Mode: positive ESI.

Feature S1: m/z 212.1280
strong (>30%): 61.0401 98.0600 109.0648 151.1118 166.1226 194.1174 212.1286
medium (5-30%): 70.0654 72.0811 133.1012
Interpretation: Fragments: 194.1174 C11H16NO2+, 166.1226 C10H16NO+, 151.1118 C10H15O+, 109.0648 C7H9O+, 98.0600 C5H8NO+, 72.0811 C4H10N+. C11H18NO3+; most likely C11H17NO3 as [M+H]+. No structure assigned. RT = 2.7 min

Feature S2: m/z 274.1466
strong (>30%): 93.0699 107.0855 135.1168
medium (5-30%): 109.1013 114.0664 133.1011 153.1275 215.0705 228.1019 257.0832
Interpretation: C13H24NO3S+; most likely C13H23NO3S as [M+H]+. No structure assigned. RT = 2.6 min

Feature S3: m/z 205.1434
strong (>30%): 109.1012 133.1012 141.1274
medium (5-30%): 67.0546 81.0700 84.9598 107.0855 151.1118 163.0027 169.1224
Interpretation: Main product ions: 169.1224 C10H17O2+, 141.1274 C9H17O+, 133.1012 C10H13+, 109.1012 C8H13+, 107.0855 C8H11+, 81.0700 C6H9+. C10H21O4+; most likely C10H20O4 as [M+H]+. No structure assigned. RT = 2.9 min

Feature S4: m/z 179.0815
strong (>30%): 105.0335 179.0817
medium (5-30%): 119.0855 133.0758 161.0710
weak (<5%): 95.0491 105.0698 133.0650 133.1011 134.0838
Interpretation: The ion is C9H11N2O2+. RT = 2.6 min

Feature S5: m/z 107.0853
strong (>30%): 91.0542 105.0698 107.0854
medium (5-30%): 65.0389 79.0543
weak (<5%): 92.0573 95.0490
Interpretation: Peaks explained: 91.0542 C7H7+, 79.0543 C6H7+, 65.0389 C5H5+. The ion is C8H11+. RT = 3.2 min

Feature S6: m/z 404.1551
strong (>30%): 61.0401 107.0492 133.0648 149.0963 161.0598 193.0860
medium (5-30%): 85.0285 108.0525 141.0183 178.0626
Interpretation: C17H26NO10+; most likely C17H22O10 as [M+NH4]+. No structure assigned. Likely class: Organooxygen compounds. RT = 2.2 min

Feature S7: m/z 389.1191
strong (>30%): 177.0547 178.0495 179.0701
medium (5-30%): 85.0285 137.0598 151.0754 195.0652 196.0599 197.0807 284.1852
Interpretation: C15H21N2O10+; most likely C15H17NO10 as [M+NH4]+. No structure assigned. RT = 2.4 min.
Candidates for C15H17NO10 [M+NH4]+, with the chance of each: COc1ccc2c(c1)OC(OC1OC(C(=O)O)C(O)C(O)C1O)C(=O)N2 (50%); Cc1ccc2c(c1)OC(OC1OC(C(=O)O)C(O)C(O)C1O)C(=O)N2O (in silico) (3%); something else (47%)

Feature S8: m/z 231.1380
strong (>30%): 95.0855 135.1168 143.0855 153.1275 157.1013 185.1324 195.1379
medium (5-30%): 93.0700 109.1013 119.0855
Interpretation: Fragments: 157.1013 C12H13+, 135.1168 C10H15+. The ion is C15H19O2+. RT = 3.1 min

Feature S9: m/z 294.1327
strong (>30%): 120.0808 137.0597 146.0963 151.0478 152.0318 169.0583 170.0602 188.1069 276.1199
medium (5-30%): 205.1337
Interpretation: C15H20NO5+; most likely C15H19NO5 as [M+H]+. No structure assigned. RT = 3.1 min.
Candidates for C15H19NO5 [M+H]+, with the chance of each: 6-[(1-carboxy-2-phenylethyl)amino]-6-oxohexanoic acid, O=C(O)CCCCC(=O)NC(Cc1ccccc1)C(=O)O (in silico) (18%); something else (82%)

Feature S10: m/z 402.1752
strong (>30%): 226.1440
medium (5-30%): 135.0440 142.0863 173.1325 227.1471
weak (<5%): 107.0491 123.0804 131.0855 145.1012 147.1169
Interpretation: C18H28NO9+; most likely C18H27NO9 as [M+H]+. No structure assigned. RT = 3.0 min

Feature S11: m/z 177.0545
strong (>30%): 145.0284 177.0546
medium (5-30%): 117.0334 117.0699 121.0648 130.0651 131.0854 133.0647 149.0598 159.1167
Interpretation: Fragment formulas: 145.0284 C9H5O2+, 133.0647 C9H9O+, 121.0648 C8H9O+. The ion is C10H9O3+. RT = 2.9 min

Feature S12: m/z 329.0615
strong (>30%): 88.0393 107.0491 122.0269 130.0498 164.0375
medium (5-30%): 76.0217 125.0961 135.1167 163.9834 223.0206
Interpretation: C13H17N2O4S2+; most likely C13H16N2O4S2 as [M+H]+. No structure assigned. Likely class: Carboxylic acids and derivatives. RT = 3.1 min

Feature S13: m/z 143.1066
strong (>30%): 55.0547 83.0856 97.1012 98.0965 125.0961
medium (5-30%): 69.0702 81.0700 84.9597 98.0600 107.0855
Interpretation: Assigned ions: 125.0961 C8H13O+, 97.1012 C7H13+, 83.0856 C6H11+, 55.0547 C4H7+. C8H15O2+; most likely C8H14O2 as [M+H]+. No structure assigned. RT = 2.1 min.
Candidates for C8H14O2 [M+H]+, with the chance of each: CCCC1CCCC(=O)O1 (13%); gamma-Octanolactone, CCCCC1CCC(=O)O1 (13%); 6,6-dimethyloxepan-2-one, CC1(C)CCCC(=O)OC1 (3%); something else (71%)

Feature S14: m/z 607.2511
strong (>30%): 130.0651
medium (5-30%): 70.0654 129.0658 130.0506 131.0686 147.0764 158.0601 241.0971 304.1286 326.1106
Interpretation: The ion is C30H35N6O8+. Likely class: Carboxylic acids and derivatives. RT = 2.3 min.
Candidates for C15H17N3O4 [2M+H]+, with the chance of each: indol-3-ylacetylglutamine, NC(=O)CCC(NC(=O)Cc1c[nH]c2ccccc12)C(=O)O (30%); NC(=O)CCC(NC(=O)Cc1cc2ccccc2[nH]1)C(=O)O (10%); something else (60%)

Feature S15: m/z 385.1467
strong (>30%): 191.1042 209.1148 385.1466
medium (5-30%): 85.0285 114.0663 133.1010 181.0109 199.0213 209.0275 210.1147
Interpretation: C16H26NaO9+; most likely C16H26O9 as [M+Na]+. No structure assigned. RT = 2.8 min

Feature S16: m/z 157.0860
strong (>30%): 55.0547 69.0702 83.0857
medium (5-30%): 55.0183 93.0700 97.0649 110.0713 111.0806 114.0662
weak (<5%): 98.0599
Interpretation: Assigned ions: 83.0857 C6H11+, 55.0547 C4H7+. The ion is C8H13O3+. RT = 2.7 min

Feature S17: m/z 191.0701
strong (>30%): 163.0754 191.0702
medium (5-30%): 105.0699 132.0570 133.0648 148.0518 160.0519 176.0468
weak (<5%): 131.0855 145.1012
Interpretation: Fragments: 163.0754 C10H11O2+, 133.0648 C9H9O+, 105.0699 C8H9+. The ion is C11H11O3+. Likely class: Cinnamic acids and derivatives. RT = 3.0 min

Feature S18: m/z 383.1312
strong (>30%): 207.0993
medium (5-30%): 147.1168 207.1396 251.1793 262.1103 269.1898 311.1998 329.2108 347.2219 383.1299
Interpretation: C16H24NaO9+; most likely C16H24O9 as [M+Na]+. No structure assigned. RT = 3.0 min

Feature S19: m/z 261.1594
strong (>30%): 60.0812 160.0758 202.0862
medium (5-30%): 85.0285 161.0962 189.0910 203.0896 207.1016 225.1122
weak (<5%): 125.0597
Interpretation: The ion is C15H21N2O2+. Likely class: Carboxylic acids and derivatives. May be an in-source fragment. RT = 2.5 min

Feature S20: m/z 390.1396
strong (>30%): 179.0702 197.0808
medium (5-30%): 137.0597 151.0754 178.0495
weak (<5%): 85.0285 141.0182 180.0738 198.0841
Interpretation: Assigned ions: 197.0808 C10H13O4+, 179.0702 C10H11O3+. C16H24NO10+; most likely C16H20O10 as [M+NH4]+. No structure assigned. Likely class: Organooxygen compounds. RT = 2.3 min.
Candidates for C16H20O10 [M+NH4]+, with the chance of each: COc1cc(O)cc(CCC(=O)OC2OC(C(=O)O)C(O)C(O)C2O)c1 (18%); something else (82%)

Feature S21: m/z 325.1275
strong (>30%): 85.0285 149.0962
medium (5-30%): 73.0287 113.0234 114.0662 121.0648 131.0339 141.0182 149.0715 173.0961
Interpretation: Assigned ions: 149.0962 C10H13O+, 141.0182 C6H5O4+, 85.0285 C4H5O2+. The ion is C16H21O7+. Likely class: Organooxygen compounds. RT = 2.6 min

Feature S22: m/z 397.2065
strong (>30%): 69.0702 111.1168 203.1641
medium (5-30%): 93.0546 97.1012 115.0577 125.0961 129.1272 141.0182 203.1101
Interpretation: Fragments: 203.1641 C11H23O3+, 141.0182 C6H5O4+, 125.0961 C8H13O+, 111.1168 C8H15+, 93.0546 C3H9O3+, 69.0702 C5H9+. C17H33O10+; most likely C17H32O10 as [M+H]+. No structure assigned. RT = 2.8 min

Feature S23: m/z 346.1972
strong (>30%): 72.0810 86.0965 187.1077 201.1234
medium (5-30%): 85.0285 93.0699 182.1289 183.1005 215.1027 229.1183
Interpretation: C15H28N3O6+; most likely C15H27N3O6 as [M+H]+. No structure assigned. RT = 2.2 min

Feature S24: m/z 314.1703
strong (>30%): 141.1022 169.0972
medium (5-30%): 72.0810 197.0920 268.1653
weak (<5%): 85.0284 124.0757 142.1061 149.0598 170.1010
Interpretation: Assigned ions: 169.0972 C8H13N2O2+, 141.1022 C7H13N2O+. C14H24N3O5+; most likely C14H23N3O5 as [M+H]+. No structure assigned. Likely class: Carboxylic acids and derivatives. RT = 2.4 min

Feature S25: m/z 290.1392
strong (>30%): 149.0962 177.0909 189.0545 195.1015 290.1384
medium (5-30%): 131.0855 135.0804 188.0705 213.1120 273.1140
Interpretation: The ion is C16H20NO4+. RT = 2.9 min

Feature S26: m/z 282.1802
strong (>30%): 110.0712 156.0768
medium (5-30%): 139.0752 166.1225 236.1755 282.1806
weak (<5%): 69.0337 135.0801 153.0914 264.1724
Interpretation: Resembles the [M+H]+ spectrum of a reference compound (CCCCC(=O)NC(Cc1c[nH]cn1)C(=O)O, m/z 240.1343); the precursor differs by +C3H6. (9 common, 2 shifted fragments) Ion C14H24N3O3+, neutral C14H23N3O3. The formula is firmer than the structure. RT = 3.1 min

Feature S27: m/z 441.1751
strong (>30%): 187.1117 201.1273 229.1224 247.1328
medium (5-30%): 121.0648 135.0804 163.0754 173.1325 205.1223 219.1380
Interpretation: C21H29O10+; most likely C21H28O10 as [M+H]+. No structure assigned. RT = 3.0 min

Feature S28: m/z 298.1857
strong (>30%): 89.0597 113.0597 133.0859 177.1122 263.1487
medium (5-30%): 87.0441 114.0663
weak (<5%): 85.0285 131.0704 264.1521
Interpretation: Assigned ions: 263.1487 C12H23O6+, 133.0859 C6H13O3+, 113.0597 C6H9O2+, 89.0597 C4H9O2+. C12H28NO7+; most likely C12H24O7 as [M+NH4]+. No structure assigned. RT = 2.2 min.
Candidates for C12H24O7 [M+NH4]+, with the chance of each: O=CCOCCOCCOCCOCCOCCO (15%); 1,4,7,10,13,16-hexaoxacyclooctadecan-2-ol, OC1COCCOCCOCCOCCOCCO1 (8%); 1,4,7,10,13-pentaoxacycloheptadecane-15,16-diol, OC1COCCOCCOCCOCCOCC1O (7%); O=C(CCCO)OCCOCCOCCOCCO (in silico) (6%); something else (64%)

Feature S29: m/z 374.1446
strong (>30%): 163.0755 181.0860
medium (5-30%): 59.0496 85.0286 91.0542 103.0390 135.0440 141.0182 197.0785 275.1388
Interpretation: C16H24NO9+; most likely C16H20O9 as [M+NH4]+. No structure assigned. Likely class: Organooxygen compounds. RT = 2.1 min

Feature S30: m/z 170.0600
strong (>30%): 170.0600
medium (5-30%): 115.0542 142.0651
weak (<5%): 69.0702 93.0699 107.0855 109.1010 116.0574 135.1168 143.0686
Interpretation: The ion is C11H8NO+. RT = 3.1 min.
Candidates for C11H9NO2 [M+H-H2O]+, with the chance of each: Indoleacrylic acid, O=C(O)C=Cc1c[nH]c2ccccc12 (30%); 3-amino-2-naphthoic acid, Nc1cc2ccccc2cc1C(=O)O (4%); something else (66%)

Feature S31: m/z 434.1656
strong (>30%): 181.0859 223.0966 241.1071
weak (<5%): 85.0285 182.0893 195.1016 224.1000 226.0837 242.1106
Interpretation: Assigned ions: 241.1071 C12H17O5+, 223.0966 C12H15O4+, 181.0859 C10H13O3+. C18H28NO11+; most likely C18H24O11 as [M+NH4]+. No structure assigned. RT = 3.0 min

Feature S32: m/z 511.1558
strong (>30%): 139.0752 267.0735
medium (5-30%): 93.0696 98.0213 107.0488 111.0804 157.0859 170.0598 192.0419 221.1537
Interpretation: The ion is C26H24N4NaO6+. RT = 3.2 min

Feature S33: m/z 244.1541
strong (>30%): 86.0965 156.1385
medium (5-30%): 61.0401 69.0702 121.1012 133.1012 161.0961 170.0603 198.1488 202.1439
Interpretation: The ion is C12H22NO4+. Likely class: Carboxylic acids and derivatives. RT = 2.9 min

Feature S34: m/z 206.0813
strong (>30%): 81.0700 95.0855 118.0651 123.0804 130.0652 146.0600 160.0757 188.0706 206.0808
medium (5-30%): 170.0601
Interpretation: Fragment formulas: 160.0757 C10H10NO+, 81.0700 C6H9+. The ion is C11H12NO3+. RT = 2.8 min

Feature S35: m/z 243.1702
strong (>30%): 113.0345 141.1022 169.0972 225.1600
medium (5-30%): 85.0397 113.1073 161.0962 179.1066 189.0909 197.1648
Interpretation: Fragment formulas: 225.1600 C12H21N2O2+, 197.1648 C11H21N2O+, 169.0972 C8H13N2O2+, 141.1022 C7H13N2O+, 113.0345 C4H5N2O2+, 85.0397 C3H5N2O+. C12H23N2O3+; most likely C12H22N2O3 as [M+H]+. No structure assigned. RT = 2.6 min

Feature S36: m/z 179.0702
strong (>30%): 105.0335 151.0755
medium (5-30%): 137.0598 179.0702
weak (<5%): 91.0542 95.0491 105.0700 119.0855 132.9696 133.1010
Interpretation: The ion is C10H11O3+. RT = 2.8 min

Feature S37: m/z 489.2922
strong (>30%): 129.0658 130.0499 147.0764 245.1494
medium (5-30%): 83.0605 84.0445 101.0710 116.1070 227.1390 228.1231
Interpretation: Fragments: 245.1494 C11H21N2O4+, 147.0764 C5H11N2O3+, 130.0499 C5H8NO3+, 129.0658 C5H9N2O2+, 116.1070 C6H14NO+, 84.0445 C4H6NO+. The ion is C22H41N4O8+. Likely class: Carboxylic acids and derivatives. RT = 2.3 min.
Candidates for C11H20N2O4 [2M+H]+, with the chance of each: hexanoylglutamine, CCCCCC(=O)NC(CCC(N)=O)C(=O)O (30%); isocaproylglutamine, CC(C)CCC(=O)NC(CCC(N)=O)C(=O)O (4%); something else (66%)

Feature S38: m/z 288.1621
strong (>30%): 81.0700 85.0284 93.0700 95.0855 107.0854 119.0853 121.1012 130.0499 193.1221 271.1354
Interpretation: Best ion formula, uncertain: C14H26NO3S+. RT = 3.2 min

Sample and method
Organism or sample type: Homo sapiens
Acquired on: Q Exactive
Preparation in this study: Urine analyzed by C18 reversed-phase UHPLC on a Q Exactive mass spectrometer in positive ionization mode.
This injection: method: C18 RP-UHPLC positive mode, Q Exactive; material: urine; clinical group: healthy
Project: SEED Grants - - Urine
MassIVE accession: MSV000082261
